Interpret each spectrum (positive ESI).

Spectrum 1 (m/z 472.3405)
[472.3419, 53] "C29H46NO4+ precursor"
[413.3250, 30]
[412.3214, 100] "C27H42NO2+"
[394.3104, 19] "C27H40NO+"
[365.2835, 45] "C26H37O+"
[300.2616, 27]
[299.2585, 63] "C18H35O3+"
[255.2107, 89] "C19H27+"
[165.0915, 29] "C10H13O2+"
[161.1325, 34] "C12H17+"
[123.1170, 18] "C9H15+"
[121.0651, 21] "C8H9O+"
[119.0858, 28] "C9H11+"
[109.1013, 39] "C8H13+"
[107.0857, 29] "C8H11+"
[95.0856, 45] "C7H11+"
[93.0700, 26] "C7H9+"
[83.0857, 21] "C6H11+"
[81.0700, 30] "C6H9+"
[71.0859, 19] "C5H11+"
[69.0702, 28] "C5H9+"
[67.0547, 19] "C5H7+"
Interpretation: The ion is C29H46NO4+. RT = 5.2 min

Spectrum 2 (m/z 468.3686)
[416.3244, 34]
[415.3210, 100] "C27H43O3+"
[369.3153, 6] "C26H41O+"
[279.1959, 6] "C17H27O3+"
[257.2265, 6] "C19H29+"
[243.2110, 11] "C18H27+"
[229.1954, 9] "C17H25+"
[215.1796, 11] "C16H23+"
[203.1798, 9] "C15H23+"
[189.1642, 9] "C14H21+"
[175.1485, 8] "C13H19+"
[163.1483, 7] "C12H19+"
[161.1327, 8] "C12H17+"
[149.1328, 12] "C11H17+"
[147.1171, 9] "C11H15+"
[135.1172, 14] "C10H15+"
[121.1014, 10] "C9H13+"
[109.1014, 9] "C8H13+"
[107.0857, 6] "C8H11+"
[101.0598, 11] "C5H9O2+"
[95.0856, 12] "C7H11+"
[81.0701, 9] "C6H9+"
Interpretation: Likely formula C27H46O5 ([M+NH4]+, ion C27H50NO5+). Class: Steroids and steroid derivatives. RT = 5.2 min

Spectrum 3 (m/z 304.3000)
[304.3002, 100] "C21H38N+ precursor"
[213.2410, 3]
[212.2377, 27] "C14H30N+"
[180.1023, 11]
[138.0917, 1]
[123.1167, 1]
[121.1014, 1]
[95.0857, 1]
[92.0577, 3]
[91.0543, 52] "C7H7+"
[90.9768, 7]
[81.0702, 2]
[69.0703, 1]
[58.0656, 17] "C3H8N+"
Interpretation: Benzododecinium, CCCCCCCCCCCC[N+](C)(C)Cc1ccccc1 or a close isomer (C21H38N, [M]+). RT = 5.2 min.
Ranked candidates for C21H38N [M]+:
Benzododecinium, CCCCCCCCCCCC[N+](C)(C)Cc1ccccc1, p=93%
something else, p=7%

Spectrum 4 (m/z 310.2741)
[293.2110, 47]
[275.2006, 15]
[209.2099, 18]
[208.2063, 100] "C14H26N+"
[196.2066, 20] "C13H26N+"
[193.1230, 18]
[149.0967, 15] "C10H13O+"
[135.1172, 18] "C10H15+"
[133.1017, 25] "C10H13+"
[121.1014, 17] "C9H13+"
[112.0759, 60]
[109.1013, 25] "C8H13+"
[107.0856, 15] "C8H11+"
[98.9843, 41]
[97.1013, 18] "C7H13+"
[95.0857, 25] "C7H11+"
[93.0701, 21] "C7H9+"
[83.0857, 26] "C6H11+"
[81.0701, 35] "C6H9+"
[69.0702, 34] "C5H9+"
[67.0547, 27] "C5H7+"
[57.0704, 19] "C4H9+"
Interpretation: The ion is C19H36NO2+. RT = 5.3 min

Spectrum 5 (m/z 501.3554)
[501.3549, 100] "C29H50NaO5+ precursor"
[473.5241, 5]
[456.0168, 5]
[440.6945, 4]
[428.8568, 4]
[408.2554, 4]
[277.2167, 6] "C18H29O2+"
[253.8049, 4]
[202.1688, 6]
[165.0920, 5] "C10H13O2+"
[134.9717, 5]
[131.0862, 5] "C10H11+"
[121.1017, 7] "C9H13+"
[117.9705, 5]
[109.1015, 7] "C8H13+"
[95.0857, 5] "C7H11+"
[91.8916, 11]
[90.9769, 5]
[85.0652, 6] "C5H9O+"
[81.0703, 14] "C6H9+"
[71.0861, 4] "C5H11+"
[57.0706, 4] "C4H9+"
Interpretation: Likely formula C29H50O5 ([M+Na]+, ion C29H50NaO5+). Another ion of the same compound would help confirm this. RT = 5.3 min

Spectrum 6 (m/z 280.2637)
[280.2637, 100] "C18H34NO+ precursor"
[239.1181, 6]
[225.1022, 9]
[219.1748, 5]
[135.1171, 3] "C10H15+"
[133.1013, 3] "C10H13+"
[131.0862, 3] "C10H11+"
[123.1170, 3] "C9H15+"
[121.1012, 4] "C9H13+"
[109.1013, 7] "C8H13+"
[107.0856, 4] "C8H11+"
[97.1013, 4] "C7H13+"
[95.0857, 11] "C7H11+"
[93.0700, 3] "C7H9+"
[83.0857, 6] "C6H11+"
[82.9452, 4]
[81.0700, 9] "C6H9+"
[71.0858, 5] "C5H11+"
[69.0702, 8] "C5H9+"
[67.0546, 5] "C5H7+"
[57.0704, 4] "C4H9+"
[55.0547, 3] "C4H7+"
Interpretation: The ion is C18H34NO+. RT = 5.3 min

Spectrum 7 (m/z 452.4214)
[452.4214, 98] "C27H54N3O2+ precursor"
[336.3269, 9] "C22H42NO+"
[323.3142, 12]
[322.3107, 56] "C21H40NO+"
[317.2066, 23]
[313.2739, 48]
[282.2793, 5] "C18H36NO+"
[171.1495, 4] "C9H19N2O+"
[135.1173, 4]
[123.1169, 4] "C9H15+"
[114.0916, 5] "C6H12NO+"
[101.0792, 6]
[100.0758, 100] "C5H10NO+"
[97.1013, 3]
[95.0857, 6] "C7H11+"
[81.0701, 6] "C6H9+"
[72.0811, 7] "C4H10N+"
[71.0859, 5] "C5H11+"
[69.0702, 4]
[67.0546, 4] "C5H7+"
[62.0605, 9] "C2H8NO+"
[57.0704, 6] "C4H9+"
Interpretation: C27H54N3O2+ fits the precursor and fragments; [M+H]+ of C27H53N3O2. Structure not assigned. RT = 5.3 min

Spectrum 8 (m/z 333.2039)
[333.2039, 30] "C18H30NaO4+ precursor"
[150.0633, 28]
[149.0600, 100] "C9H9O2+"
[105.0336, 8] "C7H5O+"
Interpretation: The ion is C18H30NaO4+. Another ion of the same compound would help confirm this. RT = 5.3 min

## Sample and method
Species: Homo sapiens
Instrument: Q Exactive
Study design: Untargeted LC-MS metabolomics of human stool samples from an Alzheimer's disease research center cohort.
Material: stool
Title: U19 Stanford ADRC Samples
